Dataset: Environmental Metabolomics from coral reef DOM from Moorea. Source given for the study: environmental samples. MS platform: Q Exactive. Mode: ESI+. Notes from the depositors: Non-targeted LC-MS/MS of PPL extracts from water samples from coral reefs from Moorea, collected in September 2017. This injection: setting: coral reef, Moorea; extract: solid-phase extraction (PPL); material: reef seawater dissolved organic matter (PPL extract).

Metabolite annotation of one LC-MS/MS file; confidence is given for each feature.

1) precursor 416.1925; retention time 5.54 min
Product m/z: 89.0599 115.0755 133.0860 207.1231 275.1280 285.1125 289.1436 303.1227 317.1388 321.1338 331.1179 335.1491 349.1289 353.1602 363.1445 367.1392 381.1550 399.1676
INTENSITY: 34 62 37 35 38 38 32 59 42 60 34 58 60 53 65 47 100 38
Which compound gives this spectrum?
Likely formula C19H26O9 ([M+NH4]+, ion C19H30NO9+).
Peaks:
- 89.0599 C4H9O2+
- 115.0755 C6H11O2+
- 133.0860 C6H13O3+
- 207.1231 C9H19O5+
- 275.1280 C16H19O4+ (loss of C3H11NO5)
- 285.1125 C17H17O4+ (loss of C2H13NO5)
- 289.1436 C17H21O4+ (loss of C2H9NO5)
- 303.1227 C17H19O5+ (loss of C2H11NO4)
- 317.1388 C18H21O5+ (loss of CH9NO4)
- 321.1338 C17H21O6+ (loss of C2H9NO3)
- 331.1179 C18H19O6+ (loss of CH11NO3)
- 335.1491 C18H23O6+ (loss of CH7NO3)
- 349.1289 C18H21O7+ (loss of CH9NO2)
- 353.1602 C18H25O7+ (loss of CH5NO2)
- 363.1445 C19H23O7+ (loss of 2 H2O + NH3)
- 367.1392 C18H23O8+ (loss of CH7NO)
- 381.1550 C19H25O8+ (loss of H2O + NH3)

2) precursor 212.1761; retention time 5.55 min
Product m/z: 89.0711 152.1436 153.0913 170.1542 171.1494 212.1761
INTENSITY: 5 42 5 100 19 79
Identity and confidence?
Ion formula C11H22N3O+; adduct and structure open.
Peaks:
- 89.0711 C3H9N2O+ (loss of C8H13N)
- 152.1436 C10H18N+ (loss of CH4N2O)
- 170.1542 C10H20NO+ (loss of CH2N2)
- 171.1494 C9H19N2O+ (loss of C2H3N)
- 212.1761 C11H22N3O+ precursor

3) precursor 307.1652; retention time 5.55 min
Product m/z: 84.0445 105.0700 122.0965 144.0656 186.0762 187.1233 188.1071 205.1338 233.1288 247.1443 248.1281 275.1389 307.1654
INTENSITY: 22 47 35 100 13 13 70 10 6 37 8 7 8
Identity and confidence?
Likely formula C16H22N2O4 ([M+H]+, ion C16H23N2O4+). Likely class: Carboxylic acids and derivatives.
Peaks:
- 84.0445 C4H6NO+
- 105.0700 C8H9+
- 122.0965 C8H12N+ (loss of C8H11NO4)
- 144.0656 C6H10NO3+ (loss of C10H13NO)
- 186.0762 C8H12NO4+ (loss of C8H11N)
- 187.1233 C12H15N2+ (loss of C4H8O4)
- 188.1071 C12H14NO+ (loss of C4H9NO3)
- 205.1338 C12H17N2O+ (loss of C4H6O3)
- 233.1288 C13H17N2O2+ (loss of C3H6O2)
- 247.1443 C14H19N2O2+ (loss of C2H4O2)
- 248.1281 C14H18NO3+ (loss of C2H5NO)
- 275.1389 C15H19N2O3+ (loss of CH4O)
- 307.1654 C16H23N2O4+ precursor
Possible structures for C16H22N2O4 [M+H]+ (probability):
- COC(=O)C(CCC(=O)NCCc1ccccc1)NC(C)=O (in silico), p=0.21
- something else, p=0.79

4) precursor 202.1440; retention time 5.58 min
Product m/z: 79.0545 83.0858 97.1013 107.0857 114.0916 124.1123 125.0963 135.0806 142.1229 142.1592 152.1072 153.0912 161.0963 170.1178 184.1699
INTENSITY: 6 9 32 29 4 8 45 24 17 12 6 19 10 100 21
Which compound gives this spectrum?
Likely formula C10H19NO3 ([M+H]+, ion C10H20NO3+). Likely class: Fatty Acyls.
Peaks:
- 79.0545 C6H7+ (loss of C4H13NO3)
- 83.0858 C6H11+ (loss of C4H9NO3)
- 97.1013 C7H13+ (loss of C3H7NO3)
- 107.0857 C8H11+ (loss of C2H9NO3)
- 114.0916 C6H12NO+ (loss of C4H8O2)
- 124.1123 C8H14N+ (loss of C2H6O3)
- 125.0963 C8H13O+ (loss of C2H7NO2)
- 135.0806 C9H11O+ (loss of CH9NO2)
- 142.1229 C8H16NO+ (loss of C2H4O2)
- 152.1072 C9H14NO+ (loss of CH6O2)
- 153.0912 C9H13O2+ (loss of CH7NO)
- 170.1178 C9H16NO2+ (loss of CH4O)
Possible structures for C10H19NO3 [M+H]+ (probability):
- methyl 9-amino-9-oxononanoate, COC(=O)CCCCCCCC(N)=O, p=0.42
- 10-amino-10-oxodecanoic acid, NC(=O)CCCCCCCCC(=O)O, p=0.03
- 8-amino-3,6-dimethyl-8-oxooctanoic acid, CC(CCC(C)CC(=O)O)CC(N)=O, p=0.03
- something else, p=0.52

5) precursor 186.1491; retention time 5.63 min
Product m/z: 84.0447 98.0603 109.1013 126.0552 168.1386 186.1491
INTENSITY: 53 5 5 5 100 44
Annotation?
Likely formula C10H19NO2 ([M+H]+, ion C10H20NO2+).
Peaks:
- 84.0447 C4H6NO+ (loss of C6H14O)
- 98.0603 C5H8NO+ (loss of C5H12O)
- 109.1013 C8H13+ (loss of C2H7NO2)
- 168.1386 C10H18NO+ (loss of H2O)
- 186.1491 C10H20NO2+ precursor
Possible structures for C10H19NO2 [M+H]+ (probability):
- 5-[(1R)-1-hydroxyhexyl]pyrrolidin-2-one, CCCCCC(O)C1CCC(=O)N1, p=0.39
- Atagabalin, CC1CC(CN)(CC(=O)O)CC1C, p=0.11
- something else, p=0.50

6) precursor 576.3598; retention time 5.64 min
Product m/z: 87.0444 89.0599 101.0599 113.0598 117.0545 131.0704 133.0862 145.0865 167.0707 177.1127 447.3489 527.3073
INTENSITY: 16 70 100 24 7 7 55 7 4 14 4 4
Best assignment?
Likely formula C25H50O13 ([M+NH4]+, ion C25H54NO13+).
Peaks:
- 87.0444 C4H7O2+
- 89.0599 C4H9O2+
- 101.0599 C5H9O2+
- 113.0598 C6H9O2+
- 117.0545 C5H9O3+
- 131.0704 C6H11O3+
- 133.0862 C6H13O3+
- 145.0865 C7H13O3+
- 167.0707 C9H11O3+
- 177.1127 C8H17O4+
- 527.3073 C24H47O12+ (loss of CH7NO)
Possible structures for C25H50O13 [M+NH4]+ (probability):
- COC(=O)CCCOCCOCCOCCOCCOCCOCCOCCOCCOCCOCCO (in silico), p=0.07
- CCOC(=O)CCOCCOCCOCCOCCOCCOCCOCCOCCOCCOCCO, p=0.05
- COCCOCCOCCOCCOCCOCCOCCOCCOCCOCCOCCC(=O)OC, p=0.03
- something else, p=0.85

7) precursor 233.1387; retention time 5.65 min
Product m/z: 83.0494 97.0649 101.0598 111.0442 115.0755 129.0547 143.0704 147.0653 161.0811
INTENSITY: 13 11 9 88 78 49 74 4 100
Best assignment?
Likely formula C11H20O5 ([M+H]+, ion C11H21O5+).
Peaks:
- 83.0494 C5H7O+ (loss of C6H14O4)
- 97.0649 C6H9O+ (loss of C5H12O4)
- 101.0598 C5H9O2+ (loss of C6H12O3)
- 111.0442 C6H7O2+ (loss of C5H14O3)
- 115.0755 C6H11O2+ (loss of C5H10O3)
- 129.0547 C6H9O3+ (loss of C5H12O2)
- 143.0704 C7H11O3+ (loss of C4H10O2)
- 147.0653 C6H11O4+ (loss of C5H10O)
- 161.0811 C7H13O4+ (loss of C4H8O)
Possible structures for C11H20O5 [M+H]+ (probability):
- 6-O-(4-hydroxybutyl) 1-O-methyl hexanedioate, COC(=O)CCCCC(=O)OCCCCO, p=0.24
- 7-(4-hydroxybutoxy)-7-oxoheptanoic acid, O=C(O)CCCCCC(=O)OCCCCO, p=0.16
- neopentyl glycol adipate, CC(C)(CO)COC(=O)CCCCC(=O)O, p=0.03
- something else, p=0.57

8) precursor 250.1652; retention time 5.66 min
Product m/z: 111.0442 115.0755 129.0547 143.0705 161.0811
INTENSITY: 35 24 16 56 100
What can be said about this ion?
Likely formula C11H20O5 ([M+NH4]+, ion C11H24NO5+).
Peaks:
- 111.0442 C6H7O2+ (loss of C5H17NO3)
- 115.0755 C6H11O2+ (loss of C5H13NO3)
- 129.0547 C6H9O3+ (loss of C5H15NO2)
- 161.0811 C7H13O4+ (loss of C4H11NO)
Possible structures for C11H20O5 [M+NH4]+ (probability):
- 7-(4-hydroxybutoxy)-7-oxoheptanoic acid, O=C(O)CCCCCC(=O)OCCCCO, p=0.11
- 6-O-(4-hydroxybutyl) 1-O-methyl hexanedioate, COC(=O)CCCCC(=O)OCCCCO, p=0.08
- something else, p=0.81

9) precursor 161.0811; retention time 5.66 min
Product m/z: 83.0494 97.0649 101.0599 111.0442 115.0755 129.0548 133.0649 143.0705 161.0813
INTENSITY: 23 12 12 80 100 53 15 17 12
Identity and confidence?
Ion formula C7H13O4+; adduct and structure open. May be an in-source fragment.
Peaks:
- 83.0494 C5H7O+ (loss of C2H6O3)
- 97.0649 C6H9O+ (loss of CH2O2 + H2O)
- 101.0599 C5H9O2+ (loss of C2H4O2)
- 111.0442 C6H7O2+ (loss of CH6O2)
- 115.0755 C6H11O2+ (loss of CH2O2)
- 129.0548 C6H9O3+ (loss of CH4O)
- 143.0705 C7H11O3+ (loss of H2O)
- 161.0813 C7H13O4+ precursor

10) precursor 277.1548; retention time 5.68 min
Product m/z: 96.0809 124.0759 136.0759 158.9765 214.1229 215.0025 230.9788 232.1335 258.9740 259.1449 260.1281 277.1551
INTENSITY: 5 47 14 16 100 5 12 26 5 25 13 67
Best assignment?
Ion formula C15H21N2O3+; adduct and structure open.
Peaks:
- 96.0809 C6H10N+ (loss of C9H11NO3)
- 124.0759 C7H10NO+ (loss of C8H11NO2)
- 136.0759 C8H10NO+ (loss of C7H11NO2)
- 214.1229 C14H16NO+ (loss of CH5NO2)
- 232.1335 C14H18NO2+ (loss of CH3NO)
- 259.1449 C15H19N2O2+ (loss of H2O)
- 260.1281 C15H18NO3+ (loss of NH3)
- 277.1551 C15H21N2O3+ precursor

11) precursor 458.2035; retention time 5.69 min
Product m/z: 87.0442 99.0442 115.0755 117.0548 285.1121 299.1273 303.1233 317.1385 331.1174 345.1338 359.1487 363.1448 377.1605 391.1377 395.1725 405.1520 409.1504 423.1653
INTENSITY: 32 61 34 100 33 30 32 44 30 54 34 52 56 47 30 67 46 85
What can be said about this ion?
Likely formula C21H28O10 ([M+NH4]+, ion C21H32NO10+).
Peaks:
- 87.0442 C4H7O2+
- 99.0442 C5H7O2+
- 115.0755 C6H11O2+
- 117.0548 C5H9O3+
- 299.1273 C18H19O4+ (loss of C3H13NO6)
- 317.1385 C18H21O5+ (loss of C3H11NO5)
- 331.1174 C18H19O6+ (loss of C3H13NO4)
- 345.1338 C19H21O6+ (loss of C2H11NO4)
- 359.1487 C20H23O6+ (loss of CH9NO4)
- 363.1448 C19H23O7+ (loss of C2H9NO3)
- 377.1605 C20H25O7+ (loss of CH7NO3)
- 409.1504 C20H25O9+ (loss of CH7NO)
- 423.1653 C21H27O9+ (loss of H2O + NH3)

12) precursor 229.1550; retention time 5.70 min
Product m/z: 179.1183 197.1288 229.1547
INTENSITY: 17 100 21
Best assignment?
Likely formula C11H20N2O3 ([M+H]+, ion C11H21N2O3+). Likely class: Fatty Acyls.
Peaks:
- 179.1183 C10H15N2O+ (loss of CH6O2)
- 197.1288 C10H17N2O2+ (loss of CH4O)
- 229.1547 C11H21N2O3+ precursor
Possible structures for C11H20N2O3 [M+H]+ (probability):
- Desthiobiotin methyl ester, COC(=O)CCCCCC1NC(=O)NC1C, p=0.46
- something else, p=0.54

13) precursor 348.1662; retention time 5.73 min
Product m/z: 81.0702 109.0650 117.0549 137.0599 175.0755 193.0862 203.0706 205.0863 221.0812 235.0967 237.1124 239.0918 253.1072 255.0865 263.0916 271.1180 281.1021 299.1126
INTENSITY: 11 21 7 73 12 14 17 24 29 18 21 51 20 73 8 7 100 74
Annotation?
Likely formula C15H22O8 ([M+NH4]+, ion C15H26NO8+).
Peaks:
- 81.0702 C6H9+
- 109.0650 C7H9O+
- 117.0549 C5H9O3+
- 137.0599 C8H9O2+
- 175.0755 C11H11O2+ (loss of C4H15NO6)
- 203.0706 C12H11O3+ (loss of C3H15NO5)
- 205.0863 C12H13O3+ (loss of C3H13NO5)
- 221.0812 C12H13O4+ (loss of C3H13NO4)
- 235.0967 C13H15O4+ (loss of C2H11NO4)
- 237.1124 C13H17O4+ (loss of C2H9NO4)
- 239.0918 C12H15O5+ (loss of C3H11NO3)
- 253.1072 C13H17O5+ (loss of C2H9NO3)
- 255.0865 C12H15O6+ (loss of C3H11NO2)
- 263.0916 C14H15O5+ (loss of CH11NO3)
- 271.1180 C13H19O6+ (loss of C2H7NO2)
- 281.1021 C14H17O6+ (loss of CH9NO2)
- 299.1126 C14H19O7+ (loss of CH7NO)

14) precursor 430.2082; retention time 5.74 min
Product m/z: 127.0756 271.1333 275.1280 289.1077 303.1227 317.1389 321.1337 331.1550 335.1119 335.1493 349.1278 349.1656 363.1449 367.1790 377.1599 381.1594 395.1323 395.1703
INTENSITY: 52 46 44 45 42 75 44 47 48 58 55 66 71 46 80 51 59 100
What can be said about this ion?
Likely formula C20H28O9 ([M+NH4]+, ion C20H32NO9+).
Peaks:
- 127.0756 C7H11O2+
- 271.1333 C17H19O3+ (loss of C3H13NO6)
- 303.1227 C17H19O5+ (loss of C3H13NO4)
- 317.1389 C18H21O5+ (loss of C2H11NO4)
- 321.1337 C17H21O6+ (loss of C3H11NO3)
- 331.1550 C19H23O5+ (loss of CH9NO4)
- 335.1119 C17H19O7+ (loss of C3H13NO2)
- 335.1493 C18H23O6+ (loss of C2H9NO3)
- 349.1278 C18H21O7+ (loss of C2H11NO2)
- 349.1656 C19H25O6+ (loss of CH7NO3)
- 363.1449 C19H23O7+ (loss of CH9NO2)
- 377.1599 C20H25O7+ (loss of 2 H2O + NH3)
- 395.1703 C20H27O8+ (loss of H2O + NH3)

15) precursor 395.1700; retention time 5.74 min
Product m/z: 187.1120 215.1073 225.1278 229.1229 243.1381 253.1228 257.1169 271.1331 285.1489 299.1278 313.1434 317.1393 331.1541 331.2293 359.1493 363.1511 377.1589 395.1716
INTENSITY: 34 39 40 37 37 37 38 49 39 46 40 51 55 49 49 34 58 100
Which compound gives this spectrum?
Ion formula C20H27O8+; adduct and structure open. May be an in-source fragment of 11.
Peaks:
- 187.1120 C13H15O+
- 215.1073 C14H15O2+ (loss of C6H12O6)
- 225.1278 C16H17O+ (loss of C4H10O7)
- 229.1229 C15H17O2+ (loss of C5H10O6)
- 243.1381 C16H19O2+ (loss of C4H8O6)
- 253.1228 C17H17O2+ (loss of C3H10O6)
- 257.1169 C16H17O3+ (loss of C4H10O5)
- 271.1331 C17H19O3+ (loss of C3H8O5)
- 285.1489 C18H21O3+ (loss of C2H6O5)
- 299.1278 C18H19O4+ (loss of C2H8O4)
- 313.1434 C19H21O4+ (loss of CH6O4)
- 317.1393 C18H21O5+ (loss of C2H6O3)
- 331.1541 C19H23O5+ (loss of CH2O2 + H2O)
- 359.1493 C20H23O6+ (loss of 2 H2O)
- 377.1589 C20H25O7+ (loss of H2O)
- 395.1716 C20H27O8+ precursor

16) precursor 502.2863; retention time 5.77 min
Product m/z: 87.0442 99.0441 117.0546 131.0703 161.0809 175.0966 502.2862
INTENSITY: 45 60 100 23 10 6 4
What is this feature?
Likely formula C21H40O12 ([M+NH4]+, ion C21H44NO12+).
Peaks:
- 87.0442 C4H7O2+
- 99.0441 C5H7O2+
- 117.0546 C5H9O3+
- 131.0703 C6H11O3+
- 161.0809 C7H13O4+
- 175.0966 C8H15O4+
- 502.2862 C21H44NO12+ precursor
Possible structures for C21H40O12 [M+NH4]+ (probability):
- COC(=O)CCOCCOCCOCCOCCOCCOCCOCCOCCC(=O)O, p=0.28
- COC(=O)CCOCCOCCOCCOCCOCCOCCOCCOCC(=O)OC, p=0.14
- CC(=O)OCCOCCOCCOCCOCCOCCOCCOCCOCCC(=O)O, p=0.06
- something else, p=0.52

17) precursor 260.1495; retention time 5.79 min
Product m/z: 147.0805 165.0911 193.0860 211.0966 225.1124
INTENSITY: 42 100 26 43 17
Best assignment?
Ion formula C12H22NO5+; adduct and structure open.
Peaks:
- 147.0805 C10H11O+ (loss of C2H11NO4)
- 165.0911 C10H13O2+ (loss of C2H9NO3)
- 193.0860 C11H13O3+ (loss of CH9NO2)
- 211.0966 C11H15O4+ (loss of CH7NO)
- 225.1124 C12H17O4+ (loss of H2O + NH3)

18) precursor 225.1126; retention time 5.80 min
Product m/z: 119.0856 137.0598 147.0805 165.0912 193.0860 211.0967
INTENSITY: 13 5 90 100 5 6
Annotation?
Ion formula C12H17O4+; adduct and structure open.
Peaks:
- 119.0856 C9H11+ (loss of C3H6O4)
- 137.0598 C8H9O2+ (loss of C4H8O2)
- 147.0805 C10H11O+ (loss of C2H6O3)
- 165.0912 C10H13O2+ (loss of C2H4O2)
- 193.0860 C11H13O3+ (loss of CH4O)
- 211.0967 C11H15O4+ (loss of CH2)

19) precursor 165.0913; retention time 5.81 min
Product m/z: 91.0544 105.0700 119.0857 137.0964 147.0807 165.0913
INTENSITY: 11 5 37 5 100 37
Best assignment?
Ion formula C10H13O2+; adduct and structure open.
Peaks:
- 91.0544 C7H7+ (loss of C3H6O2)
- 105.0700 C8H9+ (loss of C2H4O2)
- 119.0857 C9H11+ (loss of CH2O2)
- 137.0964 C9H13O+ (loss of CO)
- 147.0807 C10H11O+ (loss of H2O)
- 165.0913 C10H13O2+ precursor

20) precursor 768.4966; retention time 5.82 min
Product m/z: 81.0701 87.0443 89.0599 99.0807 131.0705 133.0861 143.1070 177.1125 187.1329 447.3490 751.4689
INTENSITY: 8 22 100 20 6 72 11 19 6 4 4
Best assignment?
Likely formula C34H70O17 ([M+NH4]+, ion C34H74NO17+). Likely class: Organooxygen compounds.
Peaks:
- 81.0701 C6H9+
- 87.0443 C4H7O2+
- 89.0599 C4H9O2+
- 99.0807 C6H11O+
- 131.0705 C6H11O3+
- 133.0861 C6H13O3+
- 143.1070 C8H15O2+
- 177.1125 C8H17O4+
- 187.1329 C10H19O3+
- 751.4689 C34H71O17+ (loss of NH3)
Possible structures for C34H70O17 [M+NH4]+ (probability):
- CCC(CO)(COCCOCCOCCOCCOCCOCCOCCO)COCCOCCOCCOCCOCCOCCOCCO (in silico), p=0.07
- CCC(COCCOCCOCCOCCO)(COCCOCCOCCOCCOCCO)COCCOCCOCCOCCOCCO (in silico), p=0.04
- something else, p=0.89

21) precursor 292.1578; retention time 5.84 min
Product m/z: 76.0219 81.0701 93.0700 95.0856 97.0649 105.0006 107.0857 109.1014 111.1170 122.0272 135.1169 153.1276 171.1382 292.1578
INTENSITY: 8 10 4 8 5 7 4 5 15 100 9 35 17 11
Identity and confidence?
Ion formula probably C13H26NO4S+. Likely class: Carboxylic acids and derivatives.
Peaks:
- 76.0219 C2H6NS+
- 81.0701 C6H9+
- 93.0700 C7H9+ (loss of C6H17NO4S)
- 95.0856 C7H11+ (loss of C6H15NO4S)
- 97.0649 C6H9O+ (loss of C7H17NO3S)
- 105.0006 C3H5O2S+ (loss of C10H21NO2)
- 107.0857 C8H11+ (loss of C5H15NO4S)
- 109.1014 C8H13+ (loss of C5H13NO4S)
- 111.1170 C8H15+ (loss of C5H11NO4S)
- 122.0272 C3H8NO2S+ (loss of C10H18O2)
- 135.1169 C10H15+ (loss of C3H11NO4S)
- 153.1276 C10H17O+ (loss of C3H9NO3S)
- 171.1382 C10H19O2+ (loss of C3H7NO2S)
- 292.1578 C13H26NO4S+ precursor

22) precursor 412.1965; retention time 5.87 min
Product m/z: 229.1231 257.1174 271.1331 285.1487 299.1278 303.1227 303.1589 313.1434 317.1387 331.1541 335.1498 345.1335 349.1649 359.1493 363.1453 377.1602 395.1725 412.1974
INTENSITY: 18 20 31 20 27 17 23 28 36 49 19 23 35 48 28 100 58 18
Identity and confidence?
Likely formula C20H26O8 ([M+NH4]+, ion C20H30NO8+).
Peaks:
- 229.1231 C15H17O2+ (loss of C5H13NO6)
- 271.1331 C17H19O3+ (loss of C3H11NO5)
- 285.1487 C18H21O3+ (loss of C2H9NO5)
- 299.1278 C18H19O4+ (loss of C2H11NO4)
- 303.1227 C17H19O5+ (loss of C3H11NO3)
- 303.1589 C18H23O4+ (loss of C2H7NO4)
- 313.1434 C19H21O4+ (loss of CH9NO4)
- 317.1387 C18H21O5+ (loss of C2H9NO3)
- 331.1541 C19H23O5+ (loss of CH7NO3)
- 335.1498 C18H23O6+ (loss of C2H7NO2)
- 345.1335 C19H21O6+ (loss of CH9NO2)
- 349.1649 C19H25O6+ (loss of CH5NO2)
- 359.1493 C20H23O6+ (loss of 2 H2O + NH3)
- 363.1453 C19H23O7+ (loss of CH7NO)
- 377.1602 C20H25O7+ (loss of H2O + NH3)
- 412.1974 C20H30NO8+ precursor

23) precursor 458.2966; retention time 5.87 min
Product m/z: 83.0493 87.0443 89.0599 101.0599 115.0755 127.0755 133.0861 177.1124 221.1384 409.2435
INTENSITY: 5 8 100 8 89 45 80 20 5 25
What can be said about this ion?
Likely formula C20H40O10 ([M+NH4]+, ion C20H44NO10+).
Peaks:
- 83.0493 C5H7O+
- 87.0443 C4H7O2+
- 89.0599 C4H9O2+
- 101.0599 C5H9O2+
- 115.0755 C6H11O2+
- 127.0755 C7H11O2+
- 133.0861 C6H13O3+
- 177.1124 C8H17O4+
- 221.1384 C10H21O5+
- 409.2435 C19H37O9+ (loss of CH7NO)

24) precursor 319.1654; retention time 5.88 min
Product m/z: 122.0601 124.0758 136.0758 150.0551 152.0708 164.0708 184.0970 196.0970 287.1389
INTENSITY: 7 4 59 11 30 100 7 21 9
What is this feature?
Likely formula C17H22N2O4 ([M+H]+, ion C17H23N2O4+).
Peaks:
- 122.0601 C7H8NO+ (loss of C10H15NO3)
- 124.0758 C7H10NO+ (loss of C10H13NO3)
- 136.0758 C8H10NO+ (loss of C9H13NO3)
- 150.0551 C8H8NO2+ (loss of C9H15NO2)
- 152.0708 C8H10NO2+ (loss of C9H13NO2)
- 164.0708 C9H10NO2+ (loss of C8H13NO2)
- 184.0970 C9H14NO3+ (loss of C8H9NO)
- 196.0970 C10H14NO3+ (loss of C7H9NO)
- 287.1389 C16H19N2O3+ (loss of CH4O)

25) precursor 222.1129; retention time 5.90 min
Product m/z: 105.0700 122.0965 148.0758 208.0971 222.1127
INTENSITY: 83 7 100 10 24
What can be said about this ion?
Likely formula C12H15NO3 ([M+H]+, ion C12H16NO3+). Likely class: Fatty Acyls.
Peaks:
- 105.0700 C8H9+ (loss of C4H7NO3)
- 122.0965 C8H12N+ (loss of C4H4O3)
- 148.0758 C9H10NO+ (loss of C3H6O2)
- 208.0971 C11H14NO3+ (loss of CH2)
- 222.1127 C12H16NO3+ precursor
Possible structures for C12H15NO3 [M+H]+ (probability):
- methyl 3-oxo-3-(2-phenylethylamino)propanoate, COC(=O)CC(=O)NCCc1ccccc1, p=0.18
- O=C(O)CCC(=O)NCCc1ccccc1, p=0.04
- something else, p=0.78

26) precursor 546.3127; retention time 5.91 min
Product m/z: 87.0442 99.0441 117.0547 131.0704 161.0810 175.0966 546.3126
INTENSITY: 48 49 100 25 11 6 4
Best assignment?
Likely formula C23H44O13 ([M+NH4]+, ion C23H48NO13+). Likely class: Carboxylic acids and derivatives.
Peaks:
- 87.0442 C4H7O2+
- 99.0441 C5H7O2+
- 117.0547 C5H9O3+
- 131.0704 C6H11O3+
- 161.0810 C7H13O4+
- 175.0966 C8H15O4+
- 546.3126 C23H48NO13+ precursor
Possible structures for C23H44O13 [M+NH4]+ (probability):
- COC(=O)CCOCCOCCOCCOCCOCCOCCOCCOCCOCCC(=O)O, p=0.18
- COC(=O)CCOCCOCCOCCOCCOCCOCCOCCOCCOCC(=O)OC, p=0.06
- something else, p=0.76

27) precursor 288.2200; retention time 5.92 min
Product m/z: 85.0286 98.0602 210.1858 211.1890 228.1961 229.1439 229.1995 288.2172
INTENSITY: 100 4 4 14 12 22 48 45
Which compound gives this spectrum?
No confident match or formula.

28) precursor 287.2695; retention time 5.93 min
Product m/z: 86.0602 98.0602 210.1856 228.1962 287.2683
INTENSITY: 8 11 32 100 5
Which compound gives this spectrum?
Ion formula C16H35N2O2+; adduct and structure open.
Peaks:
- 86.0602 C4H8NO+
- 98.0602 C5H8NO+ (loss of C11H27NO)
- 210.1856 C13H24NO+ (loss of C3H11NO)
- 228.1962 C13H26NO2+ (loss of C3H9N)
- 287.2683 C16H35N2O2+ precursor

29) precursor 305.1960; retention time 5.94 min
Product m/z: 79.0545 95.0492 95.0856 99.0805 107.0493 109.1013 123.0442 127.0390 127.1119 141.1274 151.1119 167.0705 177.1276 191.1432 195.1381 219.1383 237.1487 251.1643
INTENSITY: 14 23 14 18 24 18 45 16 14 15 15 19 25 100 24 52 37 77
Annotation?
Likely formula C15H28O6 ([M+H]+, ion C15H29O6+).
Peaks:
- 79.0545 C6H7+
- 95.0492 C6H7O+
- 95.0856 C7H11+
- 99.0805 C6H11O+
- 107.0493 C7H7O+ (loss of C8H22O5)
- 109.1013 C8H13+ (loss of C7H16O6)
- 123.0442 C7H7O2+ (loss of C8H22O4)
- 127.0390 C6H7O3+ (loss of C9H22O3)
- 127.1119 C8H15O+ (loss of C7H14O5)
- 141.1274 C9H17O+ (loss of C6H12O5)
- 151.1119 C10H15O+ (loss of C5H14O5)
- 167.0705 C9H11O3+ (loss of C6H18O3)
- 177.1276 C12H17O+ (loss of C3H12O5)
- 191.1432 C13H19O+ (loss of C2H10O5)
- 195.1381 C12H19O2+ (loss of C3H10O4)
- 219.1383 C14H19O2+ (loss of CH10O4)
- 237.1487 C14H21O3+ (loss of CH8O3)
- 251.1643 C15H23O3+ (loss of 3 H2O)
